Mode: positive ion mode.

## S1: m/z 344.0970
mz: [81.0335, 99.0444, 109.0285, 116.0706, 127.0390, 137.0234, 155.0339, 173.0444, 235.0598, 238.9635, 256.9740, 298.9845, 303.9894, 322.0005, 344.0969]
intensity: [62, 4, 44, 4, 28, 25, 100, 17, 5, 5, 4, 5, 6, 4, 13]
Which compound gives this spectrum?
C14H18NO9+; most likely C14H14O9 as [M+NH4]+. No structure assigned. Estimated probability 0.92. RT 2.1 min.
Peak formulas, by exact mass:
  344.0969: C14H18NO9+ (precursor)
  235.0598: C12H11O5+
  173.0444: C7H9O5+
  155.0339: C7H7O4+
  137.0234: C7H5O3+
  127.0390: C6H7O3+
  109.0285: C6H5O2+
  99.0444: C5H7O2+
  81.0335: C5H5O+

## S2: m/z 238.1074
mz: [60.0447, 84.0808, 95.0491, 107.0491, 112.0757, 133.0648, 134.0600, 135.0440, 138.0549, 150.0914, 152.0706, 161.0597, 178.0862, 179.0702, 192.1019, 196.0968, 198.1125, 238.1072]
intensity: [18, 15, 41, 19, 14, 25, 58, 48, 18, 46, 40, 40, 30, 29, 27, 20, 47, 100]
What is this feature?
The ion is C12H16NO4+. Estimated probability 0.98. RT 2.0 min.
Peak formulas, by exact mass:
  238.1072: C12H16NO4+ (precursor)
  196.0968: C10H14NO3+
  192.1019: C11H14NO2+
  179.0702: C10H11O3+
  178.0862: C10H12NO2+
  161.0597: C10H9O2+
  152.0706: C8H10NO2+
  150.0914: C9H12NO+
  138.0549: C7H8NO2+
  135.0440: C8H7O2+
  134.0600: C8H8NO+
  133.0648: C9H9O+
  112.0757: C6H10NO+
  107.0491: C7H7O+
  95.0491: C6H7O+
  84.0808: C5H10N+
  60.0447: C2H6NO+

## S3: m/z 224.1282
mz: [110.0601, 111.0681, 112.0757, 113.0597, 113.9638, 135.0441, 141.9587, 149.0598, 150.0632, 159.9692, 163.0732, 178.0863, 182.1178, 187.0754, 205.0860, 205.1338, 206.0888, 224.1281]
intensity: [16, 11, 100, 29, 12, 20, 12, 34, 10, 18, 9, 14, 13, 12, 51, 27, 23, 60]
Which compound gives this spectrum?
The ion is C12H18NO3+. Estimated probability 0.96. RT 2.2 min.
Peak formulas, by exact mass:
  224.1281: C12H18NO3+ (precursor)
  182.1178: C10H16NO2+
  178.0863: C10H12NO2+
  149.0598: C9H9O2+
  135.0441: C8H7O2+
  113.0597: C6H9O2+
  112.0757: C6H10NO+
  110.0601: C6H8NO+

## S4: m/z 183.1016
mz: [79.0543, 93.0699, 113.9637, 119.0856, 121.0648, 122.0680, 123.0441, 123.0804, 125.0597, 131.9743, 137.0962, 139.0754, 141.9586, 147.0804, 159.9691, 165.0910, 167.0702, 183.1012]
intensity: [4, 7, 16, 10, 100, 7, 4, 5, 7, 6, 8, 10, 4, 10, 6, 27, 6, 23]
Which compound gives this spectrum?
The ion is C10H15O3+. Estimated probability 1.00. RT 2.3 min.
Peak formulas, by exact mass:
  183.1012: C10H15O3+ (precursor)
  167.0702: C9H11O3+
  165.0910: C10H13O2+
  147.0804: C10H11O+
  139.0754: C8H11O2+
  137.0962: C9H13O+
  125.0597: C7H9O2+
  123.0804: C8H11O+
  123.0441: C7H7O2+
  121.0648: C8H9O+
  119.0856: C9H11+
  93.0699: C7H9+
  79.0543: C6H7+

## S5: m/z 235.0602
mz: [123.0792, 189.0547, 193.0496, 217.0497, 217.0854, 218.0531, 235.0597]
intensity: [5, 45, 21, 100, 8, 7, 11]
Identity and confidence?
C12H11O5+; most likely C12H10O5 as [M+H]+. No structure assigned. Estimated probability 0.94. RT 2.3 min.
Peak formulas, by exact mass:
  235.0597: C12H11O5+ (precursor)
  217.0497: C12H9O4+
  193.0496: C10H9O4+
  189.0547: C11H9O3+
Structure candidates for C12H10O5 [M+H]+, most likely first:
  Cc1cc(=O)c2c(CC(=O)O)cc(O)cc2o1, p=0.12
  Anhydrobrazilic Acid, COc1ccc2c(=O)c(CC(=O)O)coc2c1, p=0.08
  6-acetyl-5,7-dihydroxy-2-methylchromen-4-one, CC(=O)c1c(O)cc2oc(C)cc(=O)c2c1O, p=0.04
  none of these, p=0.76

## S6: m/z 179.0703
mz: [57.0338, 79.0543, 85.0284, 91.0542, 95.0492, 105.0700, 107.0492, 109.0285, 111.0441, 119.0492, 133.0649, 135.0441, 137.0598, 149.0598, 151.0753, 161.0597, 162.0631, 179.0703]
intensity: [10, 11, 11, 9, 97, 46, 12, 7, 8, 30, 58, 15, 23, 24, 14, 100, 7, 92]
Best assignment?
The ion is C10H11O3+. Estimated probability 1.00. Possibly an in-source product of S2. RT 2.0 min.
Peak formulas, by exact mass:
  179.0703: C10H11O3+ (precursor)
  161.0597: C10H9O2+
  151.0753: C9H11O2+
  149.0598: C9H9O2+
  137.0598: C8H9O2+
  135.0441: C8H7O2+
  133.0649: C9H9O+
  119.0492: C8H7O+
  111.0441: C6H7O2+
  109.0285: C6H5O2+
  107.0492: C7H7O+
  105.0700: C8H9+
  95.0492: C6H7O+
  91.0542: C7H7+
  85.0284: C4H5O2+
  79.0543: C6H7+
  57.0338: C3H5O+

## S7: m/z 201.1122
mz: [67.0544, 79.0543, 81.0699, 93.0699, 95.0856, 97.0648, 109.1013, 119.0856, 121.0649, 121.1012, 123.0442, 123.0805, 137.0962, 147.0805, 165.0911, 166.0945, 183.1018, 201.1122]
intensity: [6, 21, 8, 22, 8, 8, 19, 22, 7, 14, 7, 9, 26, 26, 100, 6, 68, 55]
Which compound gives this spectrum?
C10H17O4+; most likely C10H16O4 as [M+H]+. No structure assigned. Estimated probability 0.92. RT 2.1 min.
Peak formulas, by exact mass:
  201.1122: C10H17O4+ (precursor)
  183.1018: C10H15O3+
  165.0911: C10H13O2+
  147.0805: C10H11O+
  137.0962: C9H13O+
  123.0805: C8H11O+
  123.0442: C7H7O2+
  121.1012: C9H13+
  121.0649: C8H9O+
  119.0856: C9H11+
  109.1013: C8H13+
  97.0648: C6H9O+
  95.0856: C7H11+
  93.0699: C7H9+
  81.0699: C6H9+
  79.0543: C6H7+
  67.0544: C5H7+

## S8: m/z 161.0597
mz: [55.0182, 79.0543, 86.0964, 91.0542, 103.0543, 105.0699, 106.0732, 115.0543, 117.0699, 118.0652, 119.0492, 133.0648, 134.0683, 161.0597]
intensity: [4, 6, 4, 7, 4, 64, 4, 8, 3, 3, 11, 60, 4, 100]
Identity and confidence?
The ion is C10H9O2+. Estimated probability 1.00. RT 1.9 min.
Peak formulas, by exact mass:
  161.0597: C10H9O2+ (precursor)
  133.0648: C9H9O+
  119.0492: C8H7O+
  117.0699: C9H9+
  115.0543: C9H7+
  105.0699: C8H9+
  103.0543: C8H7+
  91.0542: C7H7+
  79.0543: C6H7+
  55.0182: C3H3O+

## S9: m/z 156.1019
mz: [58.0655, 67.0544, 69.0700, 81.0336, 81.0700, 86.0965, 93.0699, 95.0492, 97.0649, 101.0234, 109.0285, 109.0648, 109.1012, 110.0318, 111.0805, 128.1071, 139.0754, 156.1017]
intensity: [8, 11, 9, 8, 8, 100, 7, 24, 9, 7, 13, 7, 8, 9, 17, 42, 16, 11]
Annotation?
The ion is C8H14NO2+. Estimated probability 1.00. RT 2.3 min.
Peak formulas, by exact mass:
  156.1017: C8H14NO2+ (precursor)
  139.0754: C8H11O2+
  111.0805: C7H11O+
  109.0648: C7H9O+
  97.0649: C6H9O+
  95.0492: C6H7O+
  93.0699: C7H9+
  81.0700: C6H9+
  81.0336: C5H5O+
  69.0700: C5H9+
  67.0544: C5H7+

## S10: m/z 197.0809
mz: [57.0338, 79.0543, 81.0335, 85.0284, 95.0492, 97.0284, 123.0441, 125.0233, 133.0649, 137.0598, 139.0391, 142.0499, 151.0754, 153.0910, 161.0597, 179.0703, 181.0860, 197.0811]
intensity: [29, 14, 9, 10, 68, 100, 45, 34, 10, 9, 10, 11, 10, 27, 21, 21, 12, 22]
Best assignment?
The ion is C10H13O4+. Estimated probability 1.00. RT 2.1 min.
Peak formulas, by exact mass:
  197.0811: C10H13O4+ (precursor)
  179.0703: C10H11O3+
  161.0597: C10H9O2+
  153.0910: C9H13O2+
  151.0754: C9H11O2+
  139.0391: C7H7O3+
  137.0598: C8H9O2+
  133.0649: C9H9O+
  125.0233: C6H5O3+
  123.0441: C7H7O2+
  97.0284: C5H5O2+
  95.0492: C6H7O+
  85.0284: C4H5O2+
  81.0335: C5H5O+
  79.0543: C6H7+
  57.0338: C3H5O+

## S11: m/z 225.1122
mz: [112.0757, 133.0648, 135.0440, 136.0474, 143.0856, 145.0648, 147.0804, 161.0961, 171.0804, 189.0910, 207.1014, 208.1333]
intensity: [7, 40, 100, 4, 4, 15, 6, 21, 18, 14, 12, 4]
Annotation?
The ion is C12H17O4+. Estimated probability 1.00. RT 2.3 min.
Peak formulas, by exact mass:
  207.1014: C12H15O3+
  189.0910: C12H13O2+
  171.0804: C12H11O+
  161.0961: C11H13O+
  147.0804: C10H11O+
  145.0648: C10H9O+
  143.0856: C11H11+
  135.0440: C8H7O2+
  133.0648: C9H9O+

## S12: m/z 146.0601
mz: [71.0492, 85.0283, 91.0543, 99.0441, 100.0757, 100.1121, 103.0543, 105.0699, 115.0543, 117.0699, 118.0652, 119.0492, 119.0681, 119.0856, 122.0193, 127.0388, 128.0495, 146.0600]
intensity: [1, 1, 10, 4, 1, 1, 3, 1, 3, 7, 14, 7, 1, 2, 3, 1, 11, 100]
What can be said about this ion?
The ion is C9H8NO+. Estimated probability 1.00. RT 2.1 min.
Peak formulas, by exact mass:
  146.0600: C9H8NO+ (precursor)
  128.0495: C9H6N+
  119.0492: C8H7O+
  118.0652: C8H8N+
  103.0543: C8H7+
  91.0543: C7H7+

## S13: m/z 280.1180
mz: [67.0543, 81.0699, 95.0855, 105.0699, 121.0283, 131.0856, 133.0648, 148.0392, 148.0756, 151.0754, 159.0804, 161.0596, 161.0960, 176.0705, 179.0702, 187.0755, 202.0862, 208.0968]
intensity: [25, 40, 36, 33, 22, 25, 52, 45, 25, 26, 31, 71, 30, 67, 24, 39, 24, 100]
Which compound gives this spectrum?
The ion is C14H18NO5+. Estimated probability 0.99. RT 2.0 min.
Peak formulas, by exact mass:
  208.0968: C11H14NO3+
  202.0862: C12H12NO2+
  187.0755: C12H11O2+
  179.0702: C10H11O3+
  176.0705: C10H10NO2+
  161.0960: C11H13O+
  161.0596: C10H9O2+
  159.0804: C11H11O+
  151.0754: C9H11O2+
  148.0756: C9H10NO+
  148.0392: C8H6NO2+
  133.0648: C9H9O+
  131.0856: C10H11+
  121.0283: C7H5O2+
  105.0699: C8H9+
  95.0855: C7H11+
  81.0699: C6H9+
  67.0543: C5H7+
Structure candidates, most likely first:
  C=C1C(O)C2(C(=O)N1OC)C(=CCC)C=CC(=O)C2O as [M+H]+, p=0.32
  CCC=C1C=CC(=O)C(O)C12C(=O)N(OC)C1(C)OC21 as [M+H]+, p=0.08
  CC=CC1C=CC(=O)C(O)C12C(=O)N(OC)C(C)(O)C2O as [M+H-H2O]+, p=0.04
  none of these, p=0.56

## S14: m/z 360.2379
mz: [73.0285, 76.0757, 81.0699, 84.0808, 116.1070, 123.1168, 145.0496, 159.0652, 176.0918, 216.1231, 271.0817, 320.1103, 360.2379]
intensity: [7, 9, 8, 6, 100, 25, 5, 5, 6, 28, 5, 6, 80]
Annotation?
C18H34NO6+; most likely C18H33NO6 as [M+H]+. No structure assigned. Estimated probability 0.94. RT 2.2 min.
Peak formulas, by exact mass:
  360.2379: C18H34NO6+ (precursor)
  216.1231: C10H18NO4+
  176.0918: C7H14NO4+
  159.0652: C7H11O4+
  145.0496: C6H9O4+
  123.1168: C9H15+
  116.1070: C6H14NO+
  84.0808: C5H10N+
  81.0699: C6H9+
  76.0757: C3H10NO+
  73.0285: C3H5O2+

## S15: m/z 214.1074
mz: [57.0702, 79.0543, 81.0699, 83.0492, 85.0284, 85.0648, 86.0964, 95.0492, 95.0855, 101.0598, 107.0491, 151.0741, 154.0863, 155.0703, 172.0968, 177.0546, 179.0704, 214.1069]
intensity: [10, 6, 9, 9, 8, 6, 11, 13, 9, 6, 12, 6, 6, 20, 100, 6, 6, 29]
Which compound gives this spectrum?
The ion is C10H16NO4+. Estimated probability 1.00. RT 1.9 min.
Peak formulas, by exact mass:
  214.1069: C10H16NO4+ (precursor)
  179.0704: C10H11O3+
  172.0968: C8H14NO3+
  155.0703: C8H11O3+
  154.0863: C8H12NO2+
  107.0491: C7H7O+
  101.0598: C5H9O2+
  95.0855: C7H11+
  95.0492: C6H7O+
  85.0648: C5H9O+
  85.0284: C4H5O2+
  83.0492: C5H7O+
  81.0699: C6H9+
  79.0543: C6H7+
  57.0702: C4H9+

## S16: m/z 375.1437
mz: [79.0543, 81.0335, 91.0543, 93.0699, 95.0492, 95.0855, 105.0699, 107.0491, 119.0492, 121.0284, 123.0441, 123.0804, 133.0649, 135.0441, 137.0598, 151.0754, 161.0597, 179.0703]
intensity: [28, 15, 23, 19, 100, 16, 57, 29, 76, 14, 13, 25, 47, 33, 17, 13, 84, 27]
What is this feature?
Best ion formula, uncertain: C20H23O7+. Estimated probability 0.81. RT 2.2 min.
Peak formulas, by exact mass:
  179.0703: C10H11O3+
  161.0597: C10H9O2+
  151.0754: C9H11O2+
  137.0598: C8H9O2+
  135.0441: C8H7O2+
  133.0649: C9H9O+
  123.0804: C8H11O+
  123.0441: C7H7O2+
  121.0284: C7H5O2+
  119.0492: C8H7O+
  107.0491: C7H7O+
  105.0699: C8H9+
  95.0855: C7H11+
  95.0492: C6H7O+
  93.0699: C7H9+
  91.0543: C7H7+
  81.0335: C5H5O+
  79.0543: C6H7+

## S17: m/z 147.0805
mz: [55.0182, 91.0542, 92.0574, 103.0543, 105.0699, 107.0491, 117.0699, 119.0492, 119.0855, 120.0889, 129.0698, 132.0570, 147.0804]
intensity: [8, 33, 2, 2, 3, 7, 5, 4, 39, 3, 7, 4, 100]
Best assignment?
The ion is C10H11O+. Estimated probability 1.00. RT 2.4 min.
Peak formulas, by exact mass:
  147.0804: C10H11O+ (precursor)
  132.0570: C9H8O+•
  129.0698: C10H9+
  119.0855: C9H11+
  119.0492: C8H7O+
  117.0699: C9H9+
  107.0491: C7H7O+
  105.0699: C8H9+
  103.0543: C8H7+
  91.0542: C7H7+
  55.0182: C3H3O+

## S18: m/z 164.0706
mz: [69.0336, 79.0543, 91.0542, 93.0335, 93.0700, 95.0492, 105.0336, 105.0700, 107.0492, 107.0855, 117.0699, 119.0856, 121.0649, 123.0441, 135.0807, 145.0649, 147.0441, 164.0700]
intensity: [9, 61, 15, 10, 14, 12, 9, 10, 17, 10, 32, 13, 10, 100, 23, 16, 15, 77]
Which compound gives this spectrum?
The ion is C9H10NO2+. Estimated probability 0.97. RT 2.0 min.
Peak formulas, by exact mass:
  164.0700: C9H10NO2+ (precursor)
  147.0441: C9H7O2+
  123.0441: C7H7O2+
  121.0649: C8H9O+
  107.0492: C7H7O+
  105.0700: C8H9+
  105.0336: C7H5O+
  95.0492: C6H7O+
  93.0700: C7H9+
  93.0335: C6H5O+
  91.0542: C7H7+
  79.0543: C6H7+
  69.0336: C4H5O+

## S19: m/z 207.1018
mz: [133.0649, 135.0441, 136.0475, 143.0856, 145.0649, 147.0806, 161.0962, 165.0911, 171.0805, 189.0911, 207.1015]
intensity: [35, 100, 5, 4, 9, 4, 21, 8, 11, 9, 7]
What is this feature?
The ion is C12H15O3+. Estimated probability 1.00. RT 2.3 min.
Peak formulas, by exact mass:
  207.1015: C12H15O3+ (precursor)
  189.0911: C12H13O2+
  171.0805: C12H11O+
  165.0911: C10H13O2+
  161.0962: C11H13O+
  147.0806: C10H11O+
  145.0649: C10H9O+
  143.0856: C11H11+
  135.0441: C8H7O2+
  133.0649: C9H9O+
Structure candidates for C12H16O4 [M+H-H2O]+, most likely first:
  1-(1,3-Dihydro-4-hydroxy-1-isobenzofuran, CC(O)C(O)CC1OCc2c(O)cccc21, p=0.10
  none of these, p=0.90

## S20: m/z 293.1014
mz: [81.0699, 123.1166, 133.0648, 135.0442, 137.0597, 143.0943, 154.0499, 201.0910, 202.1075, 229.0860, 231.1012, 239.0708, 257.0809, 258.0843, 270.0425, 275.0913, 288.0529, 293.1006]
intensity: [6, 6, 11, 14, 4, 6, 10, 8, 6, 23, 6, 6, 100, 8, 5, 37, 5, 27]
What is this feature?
[M+H]+ of C15H16O6. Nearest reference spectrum Altenuene, COc1cc(O)c2c(c1)C1=CC(O)C(O)CC1(C)OC2=O; the fit is partial, so an isomer is as likely. (Benzopyrans). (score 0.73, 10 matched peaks). RT 2.4 min.
Peak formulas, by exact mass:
  293.1006: C15H17O6+ (precursor)
  275.0913: C15H15O5+
  257.0809: C15H13O4+
  239.0708: C15H11O3+
  231.1012: C14H15O3+
  229.0860: C14H13O3+
  201.0910: C13H13O2+

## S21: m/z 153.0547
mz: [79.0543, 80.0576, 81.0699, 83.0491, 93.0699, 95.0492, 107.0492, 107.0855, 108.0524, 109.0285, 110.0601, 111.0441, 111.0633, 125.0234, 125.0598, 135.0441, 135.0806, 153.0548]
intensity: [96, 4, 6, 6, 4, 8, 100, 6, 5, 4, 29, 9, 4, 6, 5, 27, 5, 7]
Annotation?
C8H9O3+; most likely C8H8O3 as [M+H]+. No structure assigned. Estimated probability 0.96. RT 1.9 min.
Peak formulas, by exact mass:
  153.0548: C8H9O3+ (precursor)
  135.0441: C8H7O2+
  125.0598: C7H9O2+
  125.0234: C6H5O3+
  111.0441: C6H7O2+
  109.0285: C6H5O2+
  107.0492: C7H7O+
  95.0492: C6H7O+
  83.0491: C5H7O+
  81.0699: C6H9+
  79.0543: C6H7+
Structure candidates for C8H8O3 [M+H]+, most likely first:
  6,8a-dihydro-4aH-pyrano[3,2-b]pyran-2-one, O=C1C=CC2OCC=CC2O1, p=0.06
  CC1OC1C=C1C=CC(=O)O1 (in silico), p=0.06
  5-[(E)-4-hydroxybut-2-enylidene]furan-2-one, O=C1C=CC(=CC=CCO)O1, p=0.03
  none of these, p=0.85

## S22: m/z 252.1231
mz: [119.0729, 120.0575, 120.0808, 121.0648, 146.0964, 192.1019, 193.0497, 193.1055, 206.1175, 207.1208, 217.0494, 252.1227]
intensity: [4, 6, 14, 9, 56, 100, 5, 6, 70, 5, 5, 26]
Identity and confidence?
C13H18NO4+; most likely C13H17NO4 as [M+H]+. No structure assigned. Class: Carboxylic acids and derivatives. Estimated probability 1.00. RT 2.4 min.
Peak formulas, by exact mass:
  252.1227: C13H18NO4+ (precursor)
  206.1175: C12H16NO2+
  193.0497: C10H9O4+
  192.1019: C11H14NO2+
  146.0964: C10H12N+
  121.0648: C8H9O+
  120.0808: C8H10N+

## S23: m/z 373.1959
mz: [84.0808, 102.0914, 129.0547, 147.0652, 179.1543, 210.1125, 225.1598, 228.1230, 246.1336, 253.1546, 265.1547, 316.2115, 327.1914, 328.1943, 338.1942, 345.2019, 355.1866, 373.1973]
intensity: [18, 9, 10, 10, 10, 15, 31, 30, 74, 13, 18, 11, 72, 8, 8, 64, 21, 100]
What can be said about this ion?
The ion is C17H29N2O7+. Estimated probability 0.99. RT 2.1 min.
Peak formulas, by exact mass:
  373.1973: C17H29N2O7+ (precursor)
  355.1866: C17H27N2O6+
  345.2019: C16H29N2O6+
  327.1914: C16H27N2O5+
  265.1547: C14H21N2O3+
  253.1546: C13H21N2O3+
  246.1336: C11H20NO5+
  228.1230: C11H18NO4+
  225.1598: C12H21N2O2+
  210.1125: C11H16NO3+
  179.1543: C11H19N2+
  147.0652: C6H11O4+
  129.0547: C6H9O3+
  102.0914: C5H12NO+
  84.0808: C5H10N+

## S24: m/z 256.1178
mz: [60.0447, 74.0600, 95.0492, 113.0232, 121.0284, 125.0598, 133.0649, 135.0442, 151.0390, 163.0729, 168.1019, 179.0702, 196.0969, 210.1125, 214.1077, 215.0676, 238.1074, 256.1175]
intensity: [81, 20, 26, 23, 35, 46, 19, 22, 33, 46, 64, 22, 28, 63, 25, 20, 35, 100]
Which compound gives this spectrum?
The ion is C12H18NO5+. Estimated probability 0.99. RT 2.2 min.
Peak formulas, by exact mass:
  256.1175: C12H18NO5+ (precursor)
  238.1074: C12H16NO4+
  214.1077: C10H16NO4+
  210.1125: C11H16NO3+
  196.0969: C10H14NO3+
  179.0702: C10H11O3+
  168.1019: C9H14NO2+
  151.0390: C8H7O3+
  135.0442: C8H7O2+
  133.0649: C9H9O+
  125.0598: C7H9O2+
  121.0284: C7H5O2+
  113.0232: C5H5O3+
  95.0492: C6H7O+
  74.0600: C3H8NO+
  60.0447: C2H6NO+
Structure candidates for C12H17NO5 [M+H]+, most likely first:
  Rubrobramide, CC(C)CC12NC(=O)C3(O)C(=O)CC(C)(OC13)O2, p=0.10
  none of these, p=0.90

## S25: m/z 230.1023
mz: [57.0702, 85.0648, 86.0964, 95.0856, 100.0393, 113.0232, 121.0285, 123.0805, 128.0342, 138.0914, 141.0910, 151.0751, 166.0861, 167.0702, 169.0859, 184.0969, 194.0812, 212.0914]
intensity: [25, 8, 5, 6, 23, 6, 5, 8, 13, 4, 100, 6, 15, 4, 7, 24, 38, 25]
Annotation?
C10H16NO5+; most likely C10H15NO5 as [M+H]+. No structure assigned. Estimated probability 0.81. RT 2.0 min.
Peak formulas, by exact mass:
  212.0914: C10H14NO4+
  194.0812: C10H12NO3+
  184.0969: C9H14NO3+
  169.0859: C9H13O3+
  167.0702: C9H11O3+
  166.0861: C9H12NO2+
  151.0751: C9H11O2+
  141.0910: C8H13O2+
  138.0914: C8H12NO+
  128.0342: C5H6NO3+
  123.0805: C8H11O+
  121.0285: C7H5O2+
  113.0232: C5H5O3+
  100.0393: C4H6NO2+
  95.0856: C7H11+
  86.0964: C5H12N+
  85.0648: C5H9O+
  57.0702: C4H9+

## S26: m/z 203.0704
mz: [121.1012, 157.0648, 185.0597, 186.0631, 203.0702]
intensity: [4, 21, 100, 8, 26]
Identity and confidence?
The ion is C12H11O3+. Estimated probability 1.00. RT 1.9 min.
Peak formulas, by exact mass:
  203.0702: C12H11O3+ (precursor)
  185.0597: C12H9O2+
  157.0648: C11H9O+

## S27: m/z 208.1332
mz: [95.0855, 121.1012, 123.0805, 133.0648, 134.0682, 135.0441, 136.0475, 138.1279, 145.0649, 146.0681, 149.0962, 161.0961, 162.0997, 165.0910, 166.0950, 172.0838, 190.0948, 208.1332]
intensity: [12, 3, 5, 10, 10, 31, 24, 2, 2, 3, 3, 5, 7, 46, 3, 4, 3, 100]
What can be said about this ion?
The ion is C12H18NO2+. Estimated probability 0.96. RT 2.3 min.
Peak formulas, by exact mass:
  208.1332: C12H18NO2+ (precursor)
  165.0910: C10H13O2+
  161.0961: C11H13O+
  149.0962: C10H13O+
  145.0649: C10H9O+
  138.1279: C9H16N+
  135.0441: C8H7O2+
  133.0648: C9H9O+
  123.0805: C8H11O+
  121.1012: C9H13+
  95.0855: C7H11+

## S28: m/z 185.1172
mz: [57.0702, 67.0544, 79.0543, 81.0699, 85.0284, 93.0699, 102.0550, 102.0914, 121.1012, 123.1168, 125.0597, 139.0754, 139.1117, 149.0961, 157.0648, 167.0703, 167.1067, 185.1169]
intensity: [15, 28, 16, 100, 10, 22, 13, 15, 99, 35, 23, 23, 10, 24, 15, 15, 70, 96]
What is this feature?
C10H17O3+; most likely C10H16O3 as [M+H]+. No structure assigned. Estimated probability 0.93. RT 2.0 min.
Peak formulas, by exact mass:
  185.1169: C10H17O3+ (precursor)
  167.1067: C10H15O2+
  149.0961: C10H13O+
  139.1117: C9H15O+
  139.0754: C8H11O2+
  125.0597: C7H9O2+
  123.1168: C9H15+
  121.1012: C9H13+
  93.0699: C7H9+
  85.0284: C4H5O2+
  81.0699: C6H9+
  79.0543: C6H7+
  67.0544: C5H7+
  57.0702: C4H9+

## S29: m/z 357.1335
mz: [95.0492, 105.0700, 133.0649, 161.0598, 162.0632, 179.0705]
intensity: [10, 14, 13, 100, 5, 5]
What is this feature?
The ion is C20H21O6+. Estimated probability 1.00. RT 2.2 min.
Peak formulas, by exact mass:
  179.0705: C10H11O3+
  161.0598: C10H9O2+
  133.0649: C9H9O+
  105.0700: C8H9+
  95.0492: C6H7O+

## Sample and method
Mass spectrometer: Q Exactive
Run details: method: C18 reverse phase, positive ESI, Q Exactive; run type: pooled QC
Data set: Chemical and Genetic Fungal Diversity
Accession: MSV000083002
